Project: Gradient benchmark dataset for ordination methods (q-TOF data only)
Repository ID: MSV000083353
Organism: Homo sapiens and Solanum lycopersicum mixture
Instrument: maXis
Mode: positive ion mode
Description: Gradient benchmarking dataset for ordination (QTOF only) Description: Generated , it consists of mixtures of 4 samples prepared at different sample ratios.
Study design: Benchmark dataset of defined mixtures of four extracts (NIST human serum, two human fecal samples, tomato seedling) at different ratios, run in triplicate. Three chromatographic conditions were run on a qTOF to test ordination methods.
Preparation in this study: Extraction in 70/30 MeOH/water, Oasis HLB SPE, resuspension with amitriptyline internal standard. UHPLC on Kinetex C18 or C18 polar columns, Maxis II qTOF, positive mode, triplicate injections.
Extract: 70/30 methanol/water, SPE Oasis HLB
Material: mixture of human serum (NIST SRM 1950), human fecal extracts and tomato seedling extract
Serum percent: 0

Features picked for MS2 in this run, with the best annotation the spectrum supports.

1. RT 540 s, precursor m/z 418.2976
136.0399:100[C7H6NO2+] 152.0342:36[C7H6NO3+] 154.0501:24[C7H8NO3+] 180.0290:13[C8H6NO4+] 204.0672:19 218.0818:29[C12H12NO3+] 232.0977:12[C13H14NO3+] 339.2211:14 400.2868:12 418.2951:23[C25H40NO4+ precursor]
Result: C25H40NO4+; most likely C25H39NO4 as [M+H]+. No structure assigned. Confidence 0.98.

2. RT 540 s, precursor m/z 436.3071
136.0395:100[C7H6NO2+] 152.0347:44[C7H6NO3+] 154.0507:37[C7H8NO3+] 180.0288:22[C8H6NO4+] 218.0810:18[C12H12NO3+] 232.0963:22[C13H14NO3+] 259.0626:25 400.2843:33[C25H38NO3+] 418.2950:89[C25H40NO4+] 419.2997:22
Result: Ion formula C25H42NO5+; adduct and structure open. Confidence 1.00.

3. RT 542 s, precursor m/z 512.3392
135.1172:30[C10H15+] 149.1320:24[C11H17+] 154.0496:24[C7H8NO3+] 163.1476:22[C12H19+] 177.1277:34[C12H17O+] 236.0908:48 323.2725:48[C24H35+] 341.2834:64[C24H37O+] 494.3259:100[C31H44NO4+] 495.3310:31
Result: C31H46NO5+; most likely C31H45NO5 as [M+H]+. No structure assigned. Class: Steroids and steroid derivatives. Confidence 0.98.
Chance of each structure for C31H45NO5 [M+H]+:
CC(CCC(=O)Nc1ccc(O)c(C(=O)O)c1)C1CCC2C3CCC4CC(O)CCC4(C)C3CCC12C (in silico) 0.20
CC(CCC(=O)Nc1ccc(O)c(C(=O)O)c1)C1CCC2C3C(O)CC4CCCCC4(C)C3CCC12C 0.05
not listed 0.75

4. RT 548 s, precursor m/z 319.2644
91.0542:8[C7H7+] 95.0498:35[C6H7O+] 95.0868:8 105.0708:9[C8H9+] 107.0857:7[C8H11+] 113.0602:100[C6H9O2+] 114.0616:7 117.0713:7 131.0863:7[C10H11+] 145.1016:13[C11H13+]
Result: Ion formula C21H35O2+; adduct and structure open. Confidence 0.98.

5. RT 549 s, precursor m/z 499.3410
165.0905:2[C10H13O2+] 187.0718:2 317.2453:3[C19H34NaO2+] 335.2553:33[C19H36NaO3+] 336.2601:9 480.3211:4 481.3289:25[C29H46NaO4+] 482.3322:8 497.3521:2 499.3385:100[C29H48NaO5+ precursor]
Result: C29H48NaO5+; most likely C29H48O5 as [M+Na]+. No structure assigned. Confidence 0.99.
Chance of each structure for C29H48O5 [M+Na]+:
CC1=C(C)C(=O)C(CCC(C)(O)CCCC(C)CCCC(C)CCCC(C)C(=O)O)=C(C)C1=O 0.20
Cc1c(C)c2c(c(C)c1O)CCC(C)(CCCC(C)CCCC(C)(O)CCCC(C)C(=O)O)O2 (in silico) 0.14
not listed 0.66

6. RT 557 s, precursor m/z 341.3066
91.0559:58 93.0705:77[C7H9+] 95.0861:100[C7H11+] 105.0706:62[C8H9+] 107.0864:54[C8H11+] 109.1015:60[C8H13+] 119.0852:41[C9H11+] 121.1011:96[C9H13+] 133.1015:43[C10H13+] 135.1174:71[C10H15+]
Result: C21H41O3+; most likely C21H40O3 as [M+H]+. No structure assigned. Confidence 0.92.

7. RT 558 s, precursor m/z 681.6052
95.0863:37[C7H11+] 109.1012:38[C8H13+] 121.1013:57[C9H13+] 135.1170:58[C10H15+] 147.1174:26[C11H15+] 149.1328:28[C11H17+] 161.1332:27[C12H17+] 287.2734:64[C21H35+] 305.2844:44[C21H37O+] 323.2943:100[C21H39O2+]
Result: Ion formula C42H81O6+; adduct and structure open. Confidence 0.98.

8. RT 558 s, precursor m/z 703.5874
190.1302:3 199.1356:2 360.2797:12 360.7809:6 361.2811:2 363.2871:100[C21H40NaO3+] 364.2905:23 365.2942:2
Result: Ion formula C42H80NaO6+; adduct and structure open. This ion alone may not settle the call. Confidence 0.96.

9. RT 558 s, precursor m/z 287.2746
91.0542:61[C7H7+] 93.0710:59 95.0863:89[C7H11+] 105.0708:83[C8H9+] 107.0863:100[C8H11+] 119.0864:97[C9H11+] 121.1016:98[C9H13+] 133.1016:93[C10H13+] 135.1173:96[C10H15+] 147.1163:88[C11H15+]
Result: Ion formula C21H35+; adduct and structure open. Confidence 0.99.

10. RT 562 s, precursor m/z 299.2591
91.0553:54 95.0861:94[C7H11+] 105.0707:38[C8H9+] 107.0865:75[C8H11+] 109.1015:82[C8H13+] 119.0862:41[C9H11+] 123.1172:100[C9H15+] 133.1008:56[C10H13+] 141.1279:68[C9H17O+] 235.2406:42
Result: C18H35O3+; most likely C18H34O3 as [M+H]+. No structure assigned. Class: Fatty Acyls. Confidence 0.96.
Chance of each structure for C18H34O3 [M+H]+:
10-Oxooctadecanoic acid, CCCCCCCCC(=O)CCCCCCCCC(=O)O 0.60
not listed 0.40

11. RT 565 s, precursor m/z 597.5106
123.1170:8[C9H15+] 141.1272:34[C9H17O+] 235.2414:6[C17H31+] 245.2262:18[C18H29+] 253.2520:29[C17H33O+] 263.2366:23[C18H31O+] 281.2467:37[C18H33O2+] 282.2508:7 299.2574:100[C18H35O3+] 300.2610:22
Result: Ion formula C36H69O6+; adduct and structure open. Class: Fatty Acyls. Confidence 1.00.

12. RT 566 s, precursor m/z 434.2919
107.0866:8 109.1005:8[C8H13+] 123.1174:7[C9H15+] 136.0394:100[C7H6NO2+] 137.0416:11 141.1278:16[C9H17O+] 154.0495:33[C7H8NO3+] 161.1322:7[C12H17+] 253.2528:7[C17H33O+] 276.1586:7[C16H22NO3+]
Result: C25H40NO5+; most likely C25H39NO5 as [M+H]+. No structure assigned. Confidence 0.98.

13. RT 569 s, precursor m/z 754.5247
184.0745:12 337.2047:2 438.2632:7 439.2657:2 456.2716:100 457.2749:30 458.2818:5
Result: Unassigned.

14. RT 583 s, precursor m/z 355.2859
91.0558:48 93.0711:47 95.0862:100[C7H11+] 105.0700:54[C8H9+] 107.0866:53 109.1008:62[C8H13+] 119.0862:71[C9H11+] 121.1016:67[C9H13+] 133.1014:51[C10H13+] 147.1175:40[C11H15+]
Result: C21H39O4+; most likely C21H38O4 as [M+H]+. No structure assigned. Class: Fatty Acyls. Confidence 0.99.

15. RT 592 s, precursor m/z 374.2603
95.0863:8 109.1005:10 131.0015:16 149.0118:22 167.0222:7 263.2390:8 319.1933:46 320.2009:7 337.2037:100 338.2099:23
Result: Unknown.

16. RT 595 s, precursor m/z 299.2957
79.0563:7 81.0703:13[C6H9+] 91.0545:10 93.0700:16[C7H9+] 95.0856:100[C7H11+] 107.0861:9[C8H11+] 109.1009:61[C8H13+] 123.1173:23[C9H15+] 165.0903:16 205.1255:15
Result: C19H39O2+; most likely C19H38O2 as [M+H]+. No structure assigned. Confidence 0.94.
Chance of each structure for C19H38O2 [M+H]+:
10-hydroxynonadecan-2-one, CCCCCCCCCC(O)CCCCCCCC(C)=O 0.10
11-hydroxynonadecan-2-one, CCCCCCCCC(O)CCCCCCCCC(C)=O 0.03
not listed 0.87

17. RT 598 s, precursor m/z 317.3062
79.0552:6[C6H7+] 81.0725:34 93.0715:8 95.0859:100[C7H11+] 96.0876:7 97.1042:8 109.1018:78[C8H13+] 111.1178:5[C8H15+] 123.1165:16[C9H15+] 137.1313:13
Result: Ion formula C19H41O3+; adduct and structure open. This ion alone may not settle the call. Confidence 0.94.

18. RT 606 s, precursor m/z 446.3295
136.0764:65[C8H10NO+] 147.0408:8 149.0964:10[C10H13O+] 151.0757:12[C9H11O2+] 165.0552:51[C9H9O3+] 165.0907:100[C10H13O2+] 166.0954:9 179.0696:13[C10H11O3+] 182.0818:21[C9H12NO3+] 191.1056:11
Result: Ion formula C27H44NO4+; adduct and structure open. Confidence 1.00.

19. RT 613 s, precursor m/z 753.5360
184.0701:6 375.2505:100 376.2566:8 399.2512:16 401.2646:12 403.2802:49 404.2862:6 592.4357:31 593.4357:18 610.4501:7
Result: Not annotated.

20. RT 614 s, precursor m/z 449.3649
151.0758:100[C9H11O2+] 152.0781:14 164.0826:8 177.0908:32[C11H13O2+] 187.1119:5[C13H15O+] 189.0896:8 191.1064:63[C12H15O2+] 192.1118:5 205.1227:35[C13H17O2+] 217.1213:9
Result: C28H49O4+; most likely C28H48O4 as [M+H]+. No structure assigned. Class: Prenol lipids. Confidence 0.95.
